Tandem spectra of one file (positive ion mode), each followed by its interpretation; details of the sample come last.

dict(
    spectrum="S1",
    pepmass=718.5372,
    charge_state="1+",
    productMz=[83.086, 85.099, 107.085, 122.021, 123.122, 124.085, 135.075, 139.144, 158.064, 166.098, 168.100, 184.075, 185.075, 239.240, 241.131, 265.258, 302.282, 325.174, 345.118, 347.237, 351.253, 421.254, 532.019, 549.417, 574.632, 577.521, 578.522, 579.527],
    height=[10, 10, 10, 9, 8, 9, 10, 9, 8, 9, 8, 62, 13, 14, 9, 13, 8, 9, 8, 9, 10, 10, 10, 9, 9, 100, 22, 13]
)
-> Ion formula C39H77NO8P+; adduct and structure open. Likely class: Glycerophospholipids. Retention time: 635 s.
Peak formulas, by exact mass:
577.521 = C37H69O4+ (loss of C2H8NO4P)
351.253 = C21H35O4+
347.237 = C25H31O+
325.174 = C14H30O6P+
302.282 = C21H36N+
184.075 = C12H10NO+
107.085 = C8H11+
83.086 = C6H11+

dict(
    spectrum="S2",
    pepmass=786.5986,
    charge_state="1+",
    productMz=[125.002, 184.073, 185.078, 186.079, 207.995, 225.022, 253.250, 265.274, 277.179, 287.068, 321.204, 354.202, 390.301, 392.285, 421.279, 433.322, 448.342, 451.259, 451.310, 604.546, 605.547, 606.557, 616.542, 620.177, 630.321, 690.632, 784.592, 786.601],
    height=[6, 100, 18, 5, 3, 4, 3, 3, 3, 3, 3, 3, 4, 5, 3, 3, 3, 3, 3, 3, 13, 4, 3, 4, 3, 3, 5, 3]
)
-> PC 36:2, C44H84NO8P, [M+H]+; phosphatidylcholine by its class-specific fragments. Sum composition; the individual chains are not resolved. Retention time: 567 s.
Peak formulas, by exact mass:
786.601 = C44H85NO8P+ precursor
605.547 = C39H73O4+ (loss of C5H12NO4P)
184.073 = C5H15NO4P+

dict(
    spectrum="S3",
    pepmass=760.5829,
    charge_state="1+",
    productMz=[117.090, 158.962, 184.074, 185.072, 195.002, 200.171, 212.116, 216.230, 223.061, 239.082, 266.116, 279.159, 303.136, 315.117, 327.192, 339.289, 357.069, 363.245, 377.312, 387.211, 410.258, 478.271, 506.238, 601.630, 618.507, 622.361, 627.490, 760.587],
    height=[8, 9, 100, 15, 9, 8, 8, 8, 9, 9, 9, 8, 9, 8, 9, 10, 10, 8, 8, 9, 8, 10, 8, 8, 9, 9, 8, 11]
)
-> Lipid: PC 34:1 (C42H82NO8P, [M+H]+). Retention time: 694 s.
Peak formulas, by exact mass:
760.587 = C42H83NO8P+ precursor
627.490 = C40H68O3P+ (loss of C2H15NO5)
339.289 = C21H39O3+
327.192 = C14H32O6P+
279.159 = C16H23O4+
239.082 = C12H16O3P+
223.061 = C11H11O5+
184.074 = C5H15NO4P+
117.090 = C6H13O2+

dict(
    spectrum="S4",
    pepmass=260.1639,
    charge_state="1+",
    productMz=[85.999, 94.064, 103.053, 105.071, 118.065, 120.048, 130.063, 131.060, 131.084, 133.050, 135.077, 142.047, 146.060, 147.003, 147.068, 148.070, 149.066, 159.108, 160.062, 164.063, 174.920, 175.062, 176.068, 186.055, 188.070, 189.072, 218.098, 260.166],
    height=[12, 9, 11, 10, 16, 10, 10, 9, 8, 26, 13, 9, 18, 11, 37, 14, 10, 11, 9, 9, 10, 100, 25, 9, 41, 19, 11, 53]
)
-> C16H22NO2+; most likely C16H21NO2 as [M+H]+. No structure assigned. Likely class: Quinolines and derivatives. Retention time: 612 s.
Peak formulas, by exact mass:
260.166 = C16H22NO2+ precursor
188.070 = C11H10NO2+ (loss of C5H12)
175.062 = C10H9NO2+•
147.068 = C9H9NO+•
146.060 = C9H8NO+ (loss of C7H14O)
118.065 = C8H8N+ (loss of C8H14O2)
105.071 = C8H9+ (loss of C8H13NO2)
103.053 = C8H7+ (loss of C8H15NO2)
94.064 = C6H8N+ (loss of C10H14O2)
Possible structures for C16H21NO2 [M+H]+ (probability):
0.25 2-heptyl-3-hydroxy-4(1H)-Quinolone, CCCCCCCc1nc2ccccc2c(O)c1O
0.75 other

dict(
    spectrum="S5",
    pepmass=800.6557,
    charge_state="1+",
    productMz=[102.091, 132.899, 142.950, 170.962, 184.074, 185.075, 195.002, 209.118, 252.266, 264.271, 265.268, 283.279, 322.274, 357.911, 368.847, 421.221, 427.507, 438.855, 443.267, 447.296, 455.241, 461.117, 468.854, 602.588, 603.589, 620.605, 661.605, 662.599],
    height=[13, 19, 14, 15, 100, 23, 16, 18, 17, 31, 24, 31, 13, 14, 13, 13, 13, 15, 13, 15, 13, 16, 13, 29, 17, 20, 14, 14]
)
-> Level 3: PC O-38:2 | C46H90NO7P | [M+H]+. Retention time: 510 s.
Peak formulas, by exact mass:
603.589 = C44H75+ (loss of C2H16NO7P)
602.588 = C40H76NO2+ (loss of C6H15O5P)
322.274 = C20H36NO2+
209.118 = C12H17O3+
184.074 = C5H15NO4P+
102.091 = C5H12NO+

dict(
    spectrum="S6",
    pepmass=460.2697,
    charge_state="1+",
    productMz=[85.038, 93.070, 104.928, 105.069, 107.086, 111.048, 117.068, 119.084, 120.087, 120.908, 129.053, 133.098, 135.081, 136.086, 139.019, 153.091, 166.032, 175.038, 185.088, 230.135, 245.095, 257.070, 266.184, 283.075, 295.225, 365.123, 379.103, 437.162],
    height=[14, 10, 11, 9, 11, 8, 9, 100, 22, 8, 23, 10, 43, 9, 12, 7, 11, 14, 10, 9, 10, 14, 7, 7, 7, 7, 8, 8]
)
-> Ion formula C26H38NO6+; adduct and structure open. Retention time: 371 s.
Peak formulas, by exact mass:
295.225 = C18H31O3+ (loss of C8H7NO3)
257.070 = C14H11NO4+•
245.095 = C18H13O+
175.038 = C10H7O3+
153.091 = C9H13O2+
135.081 = C9H11O+
119.084 = C9H11+
107.086 = C8H11+
105.069 = C8H9+
93.070 = C7H9+

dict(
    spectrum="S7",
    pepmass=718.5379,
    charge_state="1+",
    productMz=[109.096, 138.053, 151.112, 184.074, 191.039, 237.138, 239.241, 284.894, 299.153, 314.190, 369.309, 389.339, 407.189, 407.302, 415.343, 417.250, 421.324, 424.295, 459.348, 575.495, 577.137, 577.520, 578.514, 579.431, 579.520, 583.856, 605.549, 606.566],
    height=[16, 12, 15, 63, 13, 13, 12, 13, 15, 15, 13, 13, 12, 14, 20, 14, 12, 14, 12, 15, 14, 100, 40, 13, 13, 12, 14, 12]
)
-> Ion formula C39H77NO8P+; adduct and structure open. Likely class: Glycerophospholipids. Retention time: 512 s.
Peak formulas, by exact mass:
578.514 = C36H68NO4+ (loss of C3H9O4P)
577.520 = C37H69O4+ (loss of C2H8NO4P)
415.343 = C24H47O5+
389.339 = C26H45O2+
299.153 = C18H21NO3+•
151.112 = C10H15O+

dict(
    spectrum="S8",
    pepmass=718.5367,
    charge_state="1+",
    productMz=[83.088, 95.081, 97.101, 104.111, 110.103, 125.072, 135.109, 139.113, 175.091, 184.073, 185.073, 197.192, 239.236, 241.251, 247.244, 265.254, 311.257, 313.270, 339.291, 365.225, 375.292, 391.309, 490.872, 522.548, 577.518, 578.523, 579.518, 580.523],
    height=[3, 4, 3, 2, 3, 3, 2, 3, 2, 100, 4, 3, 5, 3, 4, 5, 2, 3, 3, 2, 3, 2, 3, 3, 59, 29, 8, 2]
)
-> Ion formula C39H77NO8P+; adduct and structure open. Likely class: Glycerophospholipids. Retention time: 570 s.
Peak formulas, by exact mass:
578.523 = C33H73NO4P+ (loss of C6H4O4)
577.518 = C37H69O4+ (loss of C2H8NO4P)
265.254 = C18H33O+
239.236 = C16H31O+
184.073 = C5H15NO4P+

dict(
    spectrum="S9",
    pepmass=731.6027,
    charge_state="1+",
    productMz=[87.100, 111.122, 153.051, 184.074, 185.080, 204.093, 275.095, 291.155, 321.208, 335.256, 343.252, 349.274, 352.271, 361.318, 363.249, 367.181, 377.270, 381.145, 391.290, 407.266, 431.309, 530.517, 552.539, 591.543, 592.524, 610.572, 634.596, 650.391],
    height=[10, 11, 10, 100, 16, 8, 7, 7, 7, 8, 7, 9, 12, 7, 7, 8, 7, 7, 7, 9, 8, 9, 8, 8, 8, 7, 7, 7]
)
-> Level 3: SM 36:1;O2 | C41H83N2O6P | [M+H]+. Retention time: 508 s.
Peak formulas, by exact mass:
407.266 = C19H40N2O5P+

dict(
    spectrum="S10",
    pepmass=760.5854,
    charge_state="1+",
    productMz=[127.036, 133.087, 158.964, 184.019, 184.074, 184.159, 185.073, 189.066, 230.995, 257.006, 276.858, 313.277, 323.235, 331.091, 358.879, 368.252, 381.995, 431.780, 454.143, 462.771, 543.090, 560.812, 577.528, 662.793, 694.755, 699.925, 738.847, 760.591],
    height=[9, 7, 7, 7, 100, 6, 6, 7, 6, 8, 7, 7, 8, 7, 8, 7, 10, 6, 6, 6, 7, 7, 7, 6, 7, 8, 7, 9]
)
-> Ion formula C42H83NO8P+; adduct and structure open. Likely class: Glycerophospholipids. Retention time: 796 s.
Peak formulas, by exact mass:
760.591 = C42H83NO8P+ precursor
577.528 = C34H74O4P+ (loss of C8H9NO4)
189.066 = C8H14O3P+
184.074 = C5H15NO4P+

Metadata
MS platform: maXis
Sample metadata: blank or medium control
Study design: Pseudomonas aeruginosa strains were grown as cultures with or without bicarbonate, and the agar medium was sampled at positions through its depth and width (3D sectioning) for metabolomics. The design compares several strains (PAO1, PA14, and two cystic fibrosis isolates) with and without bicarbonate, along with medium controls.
Project: Bicarbonate and Pseudomonas 3D
MassIVE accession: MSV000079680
